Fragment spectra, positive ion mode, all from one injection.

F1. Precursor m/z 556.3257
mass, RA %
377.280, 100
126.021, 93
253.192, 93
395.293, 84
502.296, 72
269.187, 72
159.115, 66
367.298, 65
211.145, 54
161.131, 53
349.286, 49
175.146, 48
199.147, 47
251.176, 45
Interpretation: Ion formula C29H50NO7S+; adduct and structure open. Class: Steroids and steroid derivatives. Observed at 4.8 min.
Peak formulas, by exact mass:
  502.296 C29H44NO4S+ (loss of 3 H2O)
  377.280 C27H37O+
  367.298 C26H39O+
  349.286 C26H37+
  269.187 C19H25O+
  253.192 C19H25+
  251.176 C19H23+
  199.147 C15H19+
  161.131 C12H17+
  159.115 C12H15+
  126.021 C2H8NO3S+

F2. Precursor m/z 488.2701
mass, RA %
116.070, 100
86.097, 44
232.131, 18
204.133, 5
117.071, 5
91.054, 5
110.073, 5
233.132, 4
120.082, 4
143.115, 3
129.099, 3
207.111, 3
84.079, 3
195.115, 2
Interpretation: Ion formula C26H38N3O6+; adduct and structure open. Class: Carboxylic acids and derivatives. Observed at 5.7 min.
Peak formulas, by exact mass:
  204.133 C8H18N3O3+
  116.070 C5H10NO2+
  91.054 C7H7+
  86.097 C5H12N+

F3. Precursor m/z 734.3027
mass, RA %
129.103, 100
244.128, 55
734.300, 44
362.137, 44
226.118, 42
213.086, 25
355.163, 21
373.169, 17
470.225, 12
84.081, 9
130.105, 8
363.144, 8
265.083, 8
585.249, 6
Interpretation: Ion C29H48N7O13S+, likely [M+H]+ of C29H47N7O13S; structure open. Observed at 2.8 min.
Peak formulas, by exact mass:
  734.300 precursor
  226.118 C10H16N3O3+
  129.103 C6H13N2O+
  84.081 C5H10N+

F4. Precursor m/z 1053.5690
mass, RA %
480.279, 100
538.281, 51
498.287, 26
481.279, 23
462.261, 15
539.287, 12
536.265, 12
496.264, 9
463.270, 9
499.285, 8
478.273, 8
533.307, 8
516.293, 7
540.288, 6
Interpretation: Ion formula probably C52H90N2NaO14S2+. Observed at 4.2 min.

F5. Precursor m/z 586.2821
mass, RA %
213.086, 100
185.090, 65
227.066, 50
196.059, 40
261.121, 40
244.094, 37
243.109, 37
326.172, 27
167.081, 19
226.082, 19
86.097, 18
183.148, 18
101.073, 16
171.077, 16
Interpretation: Ion C24H40N7O10+, likely [M+H]+ of C24H39N7O10; structure open. Class: Polypeptides. Observed at 2.3 min.
Peak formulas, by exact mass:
  261.121 C14H17N2O3+
  183.148 C10H19N2O+
  171.077 C7H11N2O3+
  167.081 C8H11N2O2+
  86.097 C5H12N+
Chance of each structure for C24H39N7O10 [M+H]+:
  CC(C)CC(NC(=O)C1CCCN1C(=O)C(N)CC(=O)O)C(=O)NC(CCC(N)=O)C(=O)NC(CC(N)=O)C(=O)O (in silico) (12%)
  none of these (88%)

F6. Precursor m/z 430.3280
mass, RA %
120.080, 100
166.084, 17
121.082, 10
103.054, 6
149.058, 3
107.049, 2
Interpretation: Ion C27H44NO3+, likely [M+H]+ of C27H43NO3; structure open. Class: Carboxylic acids and derivatives. Observed at 8.7 min.
Peak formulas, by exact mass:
  166.084 C9H12NO2+
  120.080 C8H10N+
  103.054 C8H7+

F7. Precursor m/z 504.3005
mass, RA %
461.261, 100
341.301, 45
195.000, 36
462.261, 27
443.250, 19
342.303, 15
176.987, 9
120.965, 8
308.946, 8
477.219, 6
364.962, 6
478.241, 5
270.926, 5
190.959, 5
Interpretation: Ion formula C23H48NNaO7P+; adduct and structure open. Class: Glycerophospholipids. Observed at 7.2 min.
Peak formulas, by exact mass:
  461.261 C21H43NaO7P+ (loss of C2H5N)
  443.250 C21H41NaO6P+ (loss of C2H7NO)
  341.301 C21H41O3+

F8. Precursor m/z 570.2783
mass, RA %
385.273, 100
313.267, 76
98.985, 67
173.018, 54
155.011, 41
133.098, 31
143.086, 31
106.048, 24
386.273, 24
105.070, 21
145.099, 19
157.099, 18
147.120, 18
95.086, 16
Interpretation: Tentative: LPS 22:6 (C28H44NO9P, [M+H]+). Belongs to lysophosphatidylserine. Observed at 6.3 min.
Peak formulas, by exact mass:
  143.086 C11H11+
  106.048 C3H8NO3+
  105.070 C8H9+
  98.985 H4O4P+
  95.086 C7H11+

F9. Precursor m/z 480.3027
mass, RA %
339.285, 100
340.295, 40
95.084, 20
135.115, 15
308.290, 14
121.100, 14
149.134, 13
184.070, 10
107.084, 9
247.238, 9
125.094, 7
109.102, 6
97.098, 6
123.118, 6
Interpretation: Ion formula C23H47NO7P+; adduct and structure open. Class: Glycerophospholipids. Observed at 6.6 min.
Peak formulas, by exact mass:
  339.285 C21H39O3+
  149.134 C11H17+
  135.115 C10H15+
  125.094 C8H13O+
  123.118 C9H15+
  121.100 C9H13+
  109.102 C8H13+
  107.084 C8H11+
  95.084 C7H11+

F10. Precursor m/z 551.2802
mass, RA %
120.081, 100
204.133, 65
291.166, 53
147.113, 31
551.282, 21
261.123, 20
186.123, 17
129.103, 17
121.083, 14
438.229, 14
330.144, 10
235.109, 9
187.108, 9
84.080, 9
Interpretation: Ion C25H39N6O8+, likely [M+H]+ of C25H38N6O8; structure open. Class: Polypeptides. Observed at 2.9 min.
Peak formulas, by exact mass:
  551.282 precursor
  438.229 C20H32N5O6+
  330.144 C17H20N3O4+
  291.166 C11H23N4O5+
  261.123 C14H17N2O3+
  204.133 C8H18N3O3+
  187.108 C8H15N2O3+
  186.123 C8H16N3O2+
  147.113 C6H15N2O2+
  129.103 C6H13N2O+
  120.081 C8H10N+
  84.080 C5H10N+
Chance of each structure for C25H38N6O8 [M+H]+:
  CC(=O)NC(C)C(=O)NC(Cc1ccccc1)C(=O)NC(CO)C(=O)NCC(=O)NC(CCCCN)C(=O)O (in silico) (23%)
  none of these (77%)

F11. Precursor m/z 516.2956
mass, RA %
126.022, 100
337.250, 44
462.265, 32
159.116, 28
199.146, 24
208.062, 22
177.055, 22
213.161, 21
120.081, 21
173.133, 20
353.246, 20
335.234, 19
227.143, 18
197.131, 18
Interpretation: C26H45NO7S, [M+H]+: taurohyocholic acid or an isomer (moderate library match). CC(CCC(=O)NCCS(=O)(=O)O)C1CCC2C3C(O)C(O)C4CC(O)CCC4(C)C3CCC12C. Belongs to Lipids and lipid-like molecules > Steroids and steroid derivatives. Observed at 4.3 min.
Peak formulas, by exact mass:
  462.265 C26H40NO4S+ (loss of 3 H2O)
  337.250 C24H33O+
  335.234 C24H31O+
  227.143 C16H19O+
  213.161 C16H21+
  199.146 C15H19+
  197.131 C15H17+
  173.133 C13H17+
  159.116 C12H15+
  126.022 C2H8NO3S+

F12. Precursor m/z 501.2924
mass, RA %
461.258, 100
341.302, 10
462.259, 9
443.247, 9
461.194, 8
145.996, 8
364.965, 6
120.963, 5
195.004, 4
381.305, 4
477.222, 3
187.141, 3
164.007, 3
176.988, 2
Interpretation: Ion formula C24H47NaO7P+; adduct and structure open. This ion alone may not settle the call. Observed at 7.2 min.
Peak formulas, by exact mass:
  461.258 C21H43NaO7P+ (loss of C3H4)
  443.247 C21H41NaO6P+ (loss of C3H6O)
  341.302 C21H41O3+

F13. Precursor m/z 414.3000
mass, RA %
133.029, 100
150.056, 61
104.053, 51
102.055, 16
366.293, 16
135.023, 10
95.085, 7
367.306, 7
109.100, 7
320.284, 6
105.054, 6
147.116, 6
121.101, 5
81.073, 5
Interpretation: C23H43NO3S, [M+H]+: FA 18:1 amide of methionine or an isomer (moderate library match). Class: N-acyl amide. Observed at 8.4 min.
Peak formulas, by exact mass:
  150.056 C5H12NO2S+
  133.029 C8H5O2+
  121.101 C9H13+
  109.100 C8H13+
  104.053 C4H10NS+
  102.055 C4H8NO2+
  95.085 C7H11+

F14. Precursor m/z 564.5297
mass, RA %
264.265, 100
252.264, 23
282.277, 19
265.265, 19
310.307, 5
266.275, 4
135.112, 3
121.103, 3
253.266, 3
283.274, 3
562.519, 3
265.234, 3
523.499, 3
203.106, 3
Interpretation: Fragments are those of a ceramide. Mass fits Cer 18:1;O2/18:1, C36H69NO3, as [M+H]+. Observed at 12.0 min.
Peak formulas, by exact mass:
  310.307 C20H40NO+
  282.277 C18H36NO+
  264.265 C18H34N+

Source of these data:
Organism or sample type: Mus musculus
Instrument: maXis
Treatment: gavage of phenylalanocholic, leucocholic and tyrosocholic acid mix
Background: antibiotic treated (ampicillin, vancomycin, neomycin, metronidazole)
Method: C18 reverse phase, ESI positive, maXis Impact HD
Extract: methanol-water (7:3)
Material: ileum
Health: healthy
Project: Antibiotic Mice All Tissue
